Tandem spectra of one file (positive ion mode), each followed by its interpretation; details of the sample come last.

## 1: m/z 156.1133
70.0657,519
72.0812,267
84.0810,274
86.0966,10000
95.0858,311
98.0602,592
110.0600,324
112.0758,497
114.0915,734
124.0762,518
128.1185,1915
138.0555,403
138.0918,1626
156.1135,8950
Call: C7H14N3O+; most likely C7H13N3O as [M+H]+. No structure assigned. (p = 0.94). RT = 66 s.
Ranked candidates for C7H13N3O [M+H]+: 2-amino-4-(2-methylpropyl)-1,4-dihydroimidazol-5-one, CC(C)CC1N=C(N)NC1=O: 0.23; 2-amino-4-butyl-1,4-dihydroimidazol-5-one, CCCCC1N=C(N)NC1=O: 0.08; 4-imino-5-(2-methylpropyl)imidazolidin-2-one, CC(C)CC1NC(=O)NC1=N: 0.04; something else: 0.65
Fragment ions: m/z 70.0657 C4H8N+; m/z 86.0966 C5H12N+; m/z 98.0602 C5H8NO+; m/z 112.0758 C6H10NO+; m/z 114.0915 C6H12NO+; m/z 128.1185 C6H14N3+; m/z 156.1135 C7H14N3O+ precursor

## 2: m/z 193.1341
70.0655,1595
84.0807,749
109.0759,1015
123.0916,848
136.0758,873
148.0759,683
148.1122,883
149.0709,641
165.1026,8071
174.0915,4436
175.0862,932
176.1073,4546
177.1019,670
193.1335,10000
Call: Composition C11H17N2O+; not identified further. (p = 0.99). RT = 53 s.
Fragment ions: m/z 70.0655 C4H8N+; m/z 84.0807 C5H10N+; m/z 109.0759 C6H9N2+; m/z 136.0758 C8H10NO+; m/z 148.0759 C9H10NO+; m/z 148.1122 C10H14N+; m/z 149.0709 C8H9N2O+; m/z 165.1026 C9H13N2O+; m/z 176.1073 C11H14NO+; m/z 177.1019 C10H13N2O+; m/z 193.1335 C11H17N2O+ precursor

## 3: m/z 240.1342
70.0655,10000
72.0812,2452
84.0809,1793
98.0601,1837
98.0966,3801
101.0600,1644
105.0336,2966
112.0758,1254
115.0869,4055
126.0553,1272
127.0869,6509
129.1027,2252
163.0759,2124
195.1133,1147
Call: Composition C11H18N3O3+; not identified further. (p = 0.98). RT = 59 s.
Fragment ions: m/z 70.0655 C4H8N+; m/z 72.0812 C4H10N+; m/z 84.0809 C5H10N+; m/z 98.0601 C5H8NO+; m/z 98.0966 C6H12N+; m/z 101.0600 C5H9O2+; m/z 105.0336 C7H5O+; m/z 112.0758 C6H10NO+; m/z 115.0869 C5H11N2O+; m/z 126.0553 C6H8NO2+; m/z 127.0869 C6H11N2O+; m/z 129.1027 C6H13N2O+; m/z 163.0759 C10H11O2+; m/z 195.1133 C10H15N2O2+

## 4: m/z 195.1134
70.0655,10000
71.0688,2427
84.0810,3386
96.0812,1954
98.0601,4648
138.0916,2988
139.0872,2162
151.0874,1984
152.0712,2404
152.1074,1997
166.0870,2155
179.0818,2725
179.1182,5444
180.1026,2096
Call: Ion formula probably C10H15N2O2+. (p = 0.75). RT = 63 s.
Fragment ions: m/z 70.0655 C4H8N+; m/z 84.0810 C5H10N+; m/z 96.0812 C6H10N+; m/z 98.0601 C5H8NO+; m/z 138.0916 C8H12NO+; m/z 139.0872 C7H11N2O+; m/z 151.0874 C8H11N2O+; m/z 152.0712 C8H10NO2+; m/z 152.1074 C9H14NO+; m/z 166.0870 C9H12NO2+; m/z 179.0818 C9H11N2O2+

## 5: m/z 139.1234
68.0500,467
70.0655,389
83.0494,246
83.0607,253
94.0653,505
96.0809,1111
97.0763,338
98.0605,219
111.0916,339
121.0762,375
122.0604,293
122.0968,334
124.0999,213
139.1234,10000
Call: Composition C8H15N2+; not identified further. (p = 1.00). RT = 51 s.
Ranked candidates for C8H14N2 [M+H]+: 4-pyrrol-1-ylbutan-1-amine, NCCCCn1cccc1: 0.12; something else: 0.88
Fragment ions: m/z 68.0500 C4H6N+; m/z 70.0655 C4H8N+; m/z 83.0607 C4H7N2+; m/z 94.0653 C6H8N+; m/z 96.0809 C6H10N+; m/z 97.0763 C5H9N2+; m/z 111.0916 C6H11N2+; m/z 122.0968 C8H12N+; m/z 139.1234 C8H15N2+ precursor

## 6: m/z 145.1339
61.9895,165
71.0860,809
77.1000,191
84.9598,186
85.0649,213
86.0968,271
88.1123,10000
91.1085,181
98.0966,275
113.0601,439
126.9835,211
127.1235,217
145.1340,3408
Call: C7H17N2O+; most likely C7H16N2O as [M+H]+. No structure assigned. Class: Carboxylic acids and derivatives. (p = 0.97). RT = 61 s.
Fragment ions: m/z 71.0860 C5H11+; m/z 88.1123 C5H14N+; m/z 145.1340 C7H17N2O+ precursor

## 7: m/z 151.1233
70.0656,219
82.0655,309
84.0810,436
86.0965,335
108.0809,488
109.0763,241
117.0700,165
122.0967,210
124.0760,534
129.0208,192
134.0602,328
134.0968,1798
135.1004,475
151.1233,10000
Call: Composition C9H15N2+; not identified further. (p = 0.97). RT = 57 s.
Fragment ions: m/z 70.0656 C4H8N+; m/z 82.0655 C5H8N+; m/z 84.0810 C5H10N+; m/z 86.0965 C5H12N+; m/z 108.0809 C7H10N+; m/z 109.0763 C6H9N2+; m/z 122.0967 C8H12N+; m/z 134.0968 C9H12N+; m/z 151.1233 C9H15N2+ precursor

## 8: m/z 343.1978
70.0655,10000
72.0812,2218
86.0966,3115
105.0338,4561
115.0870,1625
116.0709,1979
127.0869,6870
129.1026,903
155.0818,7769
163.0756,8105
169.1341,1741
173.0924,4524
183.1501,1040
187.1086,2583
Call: C15H27N4O5+; most likely C15H26N4O5 as [M+H]+. No structure assigned. (p = 0.99). RT = 66 s.
Fragment ions: m/z 70.0655 C4H8N+; m/z 72.0812 C4H10N+; m/z 86.0966 C5H12N+; m/z 105.0338 C7H5O+; m/z 115.0870 C5H11N2O+; m/z 116.0709 C5H10NO2+; m/z 127.0869 C6H11N2O+; m/z 129.1026 C6H13N2O+; m/z 155.0818 C7H11N2O2+; m/z 163.0756 C10H11O2+; m/z 169.1341 C9H17N2O+; m/z 173.0924 C7H13N2O3+; m/z 183.1501 C10H19N2O+; m/z 187.1086 C8H15N2O3+

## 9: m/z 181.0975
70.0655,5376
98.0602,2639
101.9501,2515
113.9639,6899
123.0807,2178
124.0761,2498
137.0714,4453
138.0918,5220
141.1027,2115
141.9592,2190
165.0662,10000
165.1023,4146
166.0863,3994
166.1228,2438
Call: Composition C9H13N2O2+; not identified further. This ion alone may not settle the call. (p = 0.94). RT = 55 s.
Fragment ions: m/z 70.0655 C4H8N+; m/z 98.0602 C5H8NO+; m/z 124.0761 C7H10NO+; m/z 137.0714 C7H9N2O+; m/z 138.0918 C8H12NO+; m/z 165.0662 C8H9N2O2+

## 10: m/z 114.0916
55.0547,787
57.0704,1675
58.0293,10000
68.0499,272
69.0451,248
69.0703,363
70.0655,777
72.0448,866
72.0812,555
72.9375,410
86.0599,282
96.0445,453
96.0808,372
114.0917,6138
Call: C6H12NO+; most likely C6H11NO as [M+H]+. No structure assigned. (p = 0.73). RT = 58 s.
Fragment ions: m/z 55.0547 C4H7+; m/z 57.0704 C4H9+; m/z 58.0293 C2H4NO+; m/z 70.0655 C4H8N+; m/z 72.0448 C3H6NO+; m/z 72.0812 C4H10N+; m/z 114.0917 C6H12NO+ precursor

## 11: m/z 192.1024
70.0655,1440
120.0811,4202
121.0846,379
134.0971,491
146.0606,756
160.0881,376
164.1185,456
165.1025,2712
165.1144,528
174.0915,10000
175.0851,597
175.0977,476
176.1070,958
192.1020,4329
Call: Composition C11H14NO2+; not identified further. (p = 0.99). RT = 52 s.
Fragment ions: m/z 70.0655 C4H8N+; m/z 120.0811 C8H10N+; m/z 134.0971 C9H12N+; m/z 146.0606 C9H8NO+; m/z 174.0915 C11H12NO+; m/z 192.1020 C11H14NO2+ precursor

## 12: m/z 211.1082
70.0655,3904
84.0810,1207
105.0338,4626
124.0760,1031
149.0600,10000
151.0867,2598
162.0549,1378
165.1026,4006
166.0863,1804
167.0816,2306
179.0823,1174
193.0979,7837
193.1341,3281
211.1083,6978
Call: Composition C10H15N2O3+; not identified further. (p = 0.99). RT = 60 s.
Fragment ions: m/z 70.0655 C4H8N+; m/z 84.0810 C5H10N+; m/z 105.0338 C7H5O+; m/z 124.0760 C7H10NO+; m/z 149.0600 C9H9O2+; m/z 151.0867 C8H11N2O+; m/z 162.0549 C9H8NO2+; m/z 165.1026 C9H13N2O+; m/z 166.0863 C9H12NO2+; m/z 167.0816 C8H11N2O2+; m/z 179.0823 C9H11N2O2+; m/z 193.0979 C10H13N2O2+; m/z 211.1083 C10H15N2O3+ precursor

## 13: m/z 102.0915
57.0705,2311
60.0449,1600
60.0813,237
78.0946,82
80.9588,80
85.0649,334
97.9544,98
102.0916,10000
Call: Composition C5H12NO+; not identified further. (p = 1.00). RT = 56 s.
Fragment ions: m/z 57.0705 C4H9+; m/z 60.0449 C2H6NO+; m/z 60.0813 C3H10N+; m/z 85.0649 C5H9O+; m/z 102.0916 C5H12NO+ precursor

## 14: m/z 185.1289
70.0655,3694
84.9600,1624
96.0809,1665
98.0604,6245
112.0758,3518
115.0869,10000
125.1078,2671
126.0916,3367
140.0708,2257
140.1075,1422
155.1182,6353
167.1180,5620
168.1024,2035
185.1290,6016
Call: Composition C9H17N2O2+; not identified further. (p = 0.99). RT = 55 s.
Fragment ions: m/z 70.0655 C4H8N+; m/z 96.0809 C6H10N+; m/z 98.0604 C5H8NO+; m/z 112.0758 C6H10NO+; m/z 115.0869 C5H11N2O+; m/z 125.1078 C7H13N2+; m/z 126.0916 C7H12NO+; m/z 140.0708 C7H10NO2+; m/z 140.1075 C8H14NO+; m/z 155.1182 C8H15N2O+; m/z 167.1180 C9H15N2O+; m/z 168.1024 C9H14NO2+; m/z 185.1290 C9H17N2O2+ precursor

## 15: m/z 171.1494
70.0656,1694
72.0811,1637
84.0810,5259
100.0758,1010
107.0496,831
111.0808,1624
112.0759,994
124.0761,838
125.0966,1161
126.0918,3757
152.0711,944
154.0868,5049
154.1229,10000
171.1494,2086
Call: C9H19N2O+; most likely C9H18N2O as [M+H]+. No structure assigned. (p = 0.97). RT = 62 s.
Fragment ions: m/z 70.0656 C4H8N+; m/z 72.0811 C4H10N+; m/z 84.0810 C5H10N+; m/z 100.0758 C5H10NO+; m/z 111.0808 C7H11O+; m/z 112.0759 C6H10NO+; m/z 125.0966 C8H13O+; m/z 126.0918 C7H12NO+; m/z 154.1229 C9H16NO+; m/z 171.1494 C9H19N2O+ precursor

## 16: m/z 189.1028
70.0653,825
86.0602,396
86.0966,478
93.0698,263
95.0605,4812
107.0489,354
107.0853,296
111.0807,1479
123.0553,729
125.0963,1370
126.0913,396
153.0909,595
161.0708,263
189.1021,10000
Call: Ion formula probably C11H13N2O+. (p = 0.55). RT = 53 s.
Fragment ions: m/z 70.0653 C4H8N+; m/z 86.0602 C4H8NO+; m/z 93.0698 C7H9+; m/z 95.0605 C5H7N2+; m/z 107.0489 C7H7O+; m/z 107.0853 C8H11+; m/z 111.0807 C7H11O+; m/z 123.0553 C6H7N2O+; m/z 161.0708 C9H9N2O+; m/z 189.1021 C11H13N2O+ precursor

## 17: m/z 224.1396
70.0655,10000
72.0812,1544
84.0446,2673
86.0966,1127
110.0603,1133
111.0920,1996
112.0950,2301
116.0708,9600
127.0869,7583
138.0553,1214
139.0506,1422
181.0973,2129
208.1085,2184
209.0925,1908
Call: Composition C11H18N3O2+; not identified further. (p = 0.91). RT = 53 s.
Fragment ions: m/z 70.0655 C4H8N+; m/z 72.0812 C4H10N+; m/z 84.0446 C4H6NO+; m/z 86.0966 C5H12N+; m/z 110.0603 C6H8NO+; m/z 111.0920 C6H11N2+; m/z 116.0708 C5H10NO2+; m/z 127.0869 C6H11N2O+; m/z 138.0553 C7H8NO2+; m/z 139.0506 C6H7N2O2+; m/z 181.0973 C9H13N2O2+; m/z 208.1085 C10H14N3O2+

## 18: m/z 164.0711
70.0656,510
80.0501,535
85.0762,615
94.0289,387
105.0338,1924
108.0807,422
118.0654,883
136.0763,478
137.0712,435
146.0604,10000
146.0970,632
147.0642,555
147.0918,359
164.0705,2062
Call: Composition C9H10NO2+; not identified further. (p = 1.00). RT = 49 s.
Fragment ions: m/z 80.0501 C5H6N+; m/z 105.0338 C7H5O+; m/z 108.0807 C7H10N+; m/z 118.0654 C8H8N+; m/z 136.0763 C8H10NO+; m/z 146.0604 C9H8NO+; m/z 164.0705 C9H10NO2+ precursor

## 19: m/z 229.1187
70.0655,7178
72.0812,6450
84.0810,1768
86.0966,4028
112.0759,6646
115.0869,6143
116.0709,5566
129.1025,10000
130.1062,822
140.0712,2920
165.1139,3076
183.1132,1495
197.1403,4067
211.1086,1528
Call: C10H17N2O4+; most likely C10H16N2O4 as [M+H]+. No structure assigned. (p = 0.98). RT = 51 s.
Fragment ions: m/z 70.0655 C4H8N+; m/z 72.0812 C4H10N+; m/z 84.0810 C5H10N+; m/z 86.0966 C5H12N+; m/z 112.0759 C6H10NO+; m/z 115.0869 C5H11N2O+; m/z 116.0709 C5H10NO2+; m/z 129.1025 C6H13N2O+; m/z 140.0712 C7H10NO2+; m/z 183.1132 C9H15N2O2+; m/z 211.1086 C10H15N2O3+

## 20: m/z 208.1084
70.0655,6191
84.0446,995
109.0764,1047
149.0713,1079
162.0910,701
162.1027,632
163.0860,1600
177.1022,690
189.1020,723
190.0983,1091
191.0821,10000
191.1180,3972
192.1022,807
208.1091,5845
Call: Composition C10H14N3O2+; not identified further. (p = 0.99). RT = 52 s.
Fragment ions: m/z 70.0655 C4H8N+; m/z 84.0446 C4H6NO+; m/z 109.0764 C6H9N2+; m/z 149.0713 C8H9N2O+; m/z 162.1027 C9H12N3+; m/z 163.0860 C9H11N2O+; m/z 190.0983 C10H12N3O+; m/z 191.0821 C10H11N2O2+; m/z 208.1091 C10H14N3O2+ precursor

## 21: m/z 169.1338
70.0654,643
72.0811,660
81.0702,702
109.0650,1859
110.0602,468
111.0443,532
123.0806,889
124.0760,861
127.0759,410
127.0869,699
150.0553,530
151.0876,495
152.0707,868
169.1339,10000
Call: Composition C9H17N2O+; not identified further. May be an in-source fragment. (p = 0.99). RT = 51 s.
Fragment ions: m/z 70.0654 C4H8N+; m/z 72.0811 C4H10N+; m/z 81.0702 C6H9+; m/z 109.0650 C7H9O+; m/z 110.0602 C6H8NO+; m/z 124.0760 C7H10NO+; m/z 127.0869 C6H11N2O+; m/z 169.1339 C9H17N2O+ precursor

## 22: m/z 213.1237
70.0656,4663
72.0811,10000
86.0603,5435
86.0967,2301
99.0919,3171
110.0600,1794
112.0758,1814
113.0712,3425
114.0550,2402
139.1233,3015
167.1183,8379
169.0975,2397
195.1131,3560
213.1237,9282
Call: C10H17N2O3+; most likely C10H16N2O3 as [M+H]+. No structure assigned. (p = 0.95). RT = 54 s.
Fragment ions: m/z 70.0656 C4H8N+; m/z 72.0811 C4H10N+; m/z 86.0603 C4H8NO+; m/z 86.0967 C5H12N+; m/z 99.0919 C5H11N2+; m/z 110.0600 C6H8NO+; m/z 112.0758 C6H10NO+; m/z 113.0712 C5H9N2O+; m/z 114.0550 C5H8NO2+; m/z 139.1233 C8H15N2+; m/z 167.1183 C9H15N2O+; m/z 169.0975 C8H13N2O2+; m/z 195.1131 C10H15N2O2+; m/z 213.1237 C10H17N2O3+ precursor

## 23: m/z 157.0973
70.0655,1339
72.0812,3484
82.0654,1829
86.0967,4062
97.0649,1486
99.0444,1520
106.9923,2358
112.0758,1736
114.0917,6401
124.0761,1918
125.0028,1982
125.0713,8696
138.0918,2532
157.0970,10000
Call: C7H13N2O2+; most likely C7H12N2O2 as [M+H]+. No structure assigned. (p = 1.00). RT = 70 s.
Ranked candidates for C7H12N2O2 [M+H]+: ectylurea, CC=C(CC)C(=O)NC(N)=O: 0.16; something else: 0.84
Fragment ions: m/z 70.0655 C4H8N+; m/z 72.0812 C4H10N+; m/z 82.0654 C5H8N+; m/z 86.0967 C5H12N+; m/z 97.0649 C6H9O+; m/z 99.0444 C5H7O2+; m/z 112.0758 C6H10NO+; m/z 114.0917 C6H12NO+; m/z 125.0713 C6H9N2O+; m/z 157.0970 C7H13N2O2+ precursor

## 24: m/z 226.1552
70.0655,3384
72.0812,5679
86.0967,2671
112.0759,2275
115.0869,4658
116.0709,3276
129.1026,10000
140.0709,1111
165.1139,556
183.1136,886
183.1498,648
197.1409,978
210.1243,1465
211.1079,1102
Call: Composition C11H20N3O2+; not identified further. (p = 0.99). RT = 52 s.
Fragment ions: m/z 70.0655 C4H8N+; m/z 72.0812 C4H10N+; m/z 86.0967 C5H12N+; m/z 112.0759 C6H10NO+; m/z 115.0869 C5H11N2O+; m/z 116.0709 C5H10NO2+; m/z 129.1026 C6H13N2O+; m/z 140.0709 C7H10NO2+; m/z 183.1136 C9H15N2O2+; m/z 183.1498 C10H19N2O+; m/z 210.1243 C10H16N3O2+

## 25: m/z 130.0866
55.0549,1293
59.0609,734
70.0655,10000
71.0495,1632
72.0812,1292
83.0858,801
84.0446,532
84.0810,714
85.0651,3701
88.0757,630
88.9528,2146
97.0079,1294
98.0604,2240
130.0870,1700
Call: Composition C6H12NO2+; not identified further. (p = 1.00). RT = 66 s.
Fragment ions: m/z 55.0549 C4H7+; m/z 70.0655 C4H8N+; m/z 71.0495 C4H7O+; m/z 72.0812 C4H10N+; m/z 84.0446 C4H6NO+; m/z 84.0810 C5H10N+; m/z 85.0651 C5H9O+; m/z 88.0757 C4H10NO+; m/z 98.0604 C5H8NO+; m/z 130.0870 C6H12NO2+ precursor

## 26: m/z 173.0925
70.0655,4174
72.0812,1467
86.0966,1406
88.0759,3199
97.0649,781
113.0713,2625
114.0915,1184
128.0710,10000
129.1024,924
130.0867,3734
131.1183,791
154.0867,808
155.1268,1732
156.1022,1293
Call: C7H13N2O3+; most likely C7H12N2O3 as [M+H]+. No structure assigned. (p = 0.94). RT = 60 s.
Ranked candidates for C7H12N2O3 [M+H]+: methyl (2S)-1-carbamoylpyrrolidine-2-carboxylate, COC(=O)C1CCCN1C(N)=O: 0.37; something else: 0.63
Fragment ions: m/z 70.0655 C4H8N+; m/z 72.0812 C4H10N+; m/z 86.0966 C5H12N+; m/z 88.0759 C4H10NO+; m/z 97.0649 C6H9O+; m/z 113.0713 C5H9N2O+; m/z 114.0915 C6H12NO+; m/z 128.0710 C6H10NO2+; m/z 129.1024 C6H13N2O+; m/z 130.0867 C6H12NO2+

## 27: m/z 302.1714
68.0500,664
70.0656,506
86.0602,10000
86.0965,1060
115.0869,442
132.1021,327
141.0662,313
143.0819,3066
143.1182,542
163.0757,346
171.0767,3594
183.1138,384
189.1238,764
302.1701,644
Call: C13H24N3O5+; most likely C13H23N3O5 as [M+H]+. No structure assigned. Class: Carboxylic acids and derivatives. (p = 0.99). RT = 70 s.
Ranked candidates for C13H23N3O5 [M+H]+: CC(C)CC(NC(=O)CNC(=O)C1CC(O)CN1)C(=O)O (in silico): 0.10; CCC(C)C(NC(=O)CNC(=O)C1CC(O)CN1)C(=O)O (in silico): 0.06; something else: 0.84
Fragment ions: m/z 68.0500 C4H6N+; m/z 70.0656 C4H8N+; m/z 86.0602 C4H8NO+; m/z 86.0965 C5H12N+; m/z 115.0869 C5H11N2O+; m/z 143.0819 C6H11N2O2+; m/z 143.1182 C7H15N2O+; m/z 171.0767 C7H11N2O3+; m/z 189.1238 C8H17N2O3+; m/z 302.1701 C13H24N3O5+ precursor

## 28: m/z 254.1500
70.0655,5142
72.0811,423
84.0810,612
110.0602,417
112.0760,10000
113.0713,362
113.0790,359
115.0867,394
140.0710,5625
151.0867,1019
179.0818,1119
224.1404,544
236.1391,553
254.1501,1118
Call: C12H20N3O3+; most likely C12H19N3O3 as [M+H]+. No structure assigned. Class: Carboxylic acids and derivatives. (p = 0.90). RT = 55 s.
Ranked candidates for C12H19N3O3 [M+H]+: CC(=O)N1CCCC1C(=O)N1CCCC1C(N)=O: 0.49; CC=C(NC(=O)C1CCCN1C(C)=O)C(=O)NC: 0.03; something else: 0.48
Fragment ions: m/z 70.0655 C4H8N+; m/z 72.0811 C4H10N+; m/z 84.0810 C5H10N+; m/z 110.0602 C6H8NO+; m/z 112.0760 C6H10NO+; m/z 140.0710 C7H10NO2+; m/z 151.0867 C8H11N2O+; m/z 179.0818 C9H11N2O2+; m/z 224.1404 C11H18N3O2+; m/z 236.1391 C12H18N3O2+; m/z 254.1501 C12H20N3O3+ precursor

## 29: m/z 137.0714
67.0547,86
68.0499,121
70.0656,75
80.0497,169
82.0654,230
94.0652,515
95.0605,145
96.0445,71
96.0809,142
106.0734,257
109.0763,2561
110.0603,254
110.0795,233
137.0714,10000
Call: Composition C7H9N2O+; not identified further. (p = 1.00). RT = 58 s.
Fragment ions: m/z 68.0499 C4H6N+; m/z 80.0497 C5H6N+; m/z 82.0654 C5H8N+; m/z 94.0652 C6H8N+; m/z 95.0605 C5H7N2+; m/z 109.0763 C6H9N2+; m/z 110.0603 C6H8NO+; m/z 137.0714 C7H9N2O+ precursor

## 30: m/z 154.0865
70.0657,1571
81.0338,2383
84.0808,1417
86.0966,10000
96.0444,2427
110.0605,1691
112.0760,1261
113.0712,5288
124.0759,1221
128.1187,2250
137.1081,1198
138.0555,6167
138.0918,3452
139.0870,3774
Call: Composition C8H12NO2+; not identified further. (p = 0.95). RT = 58 s.
Fragment ions: m/z 70.0657 C4H8N+; m/z 81.0338 C5H5O+; m/z 84.0808 C5H10N+; m/z 96.0444 C5H6NO+; m/z 110.0605 C6H8NO+; m/z 112.0760 C6H10NO+; m/z 124.0759 C7H10NO+; m/z 138.0555 C7H8NO2+

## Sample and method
Organism or sample type: Homo sapiens
Mass spectrometer: Q Exactive
Study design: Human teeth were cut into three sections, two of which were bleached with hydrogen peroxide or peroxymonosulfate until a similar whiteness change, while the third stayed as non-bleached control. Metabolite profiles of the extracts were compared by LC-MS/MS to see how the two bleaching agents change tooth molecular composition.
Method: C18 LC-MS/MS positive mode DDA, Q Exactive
Treatment: hydrogen peroxide bleaching
Material: tooth crown (enamel and dentin)
Title: phase 3 300 human teeth samples
Accession: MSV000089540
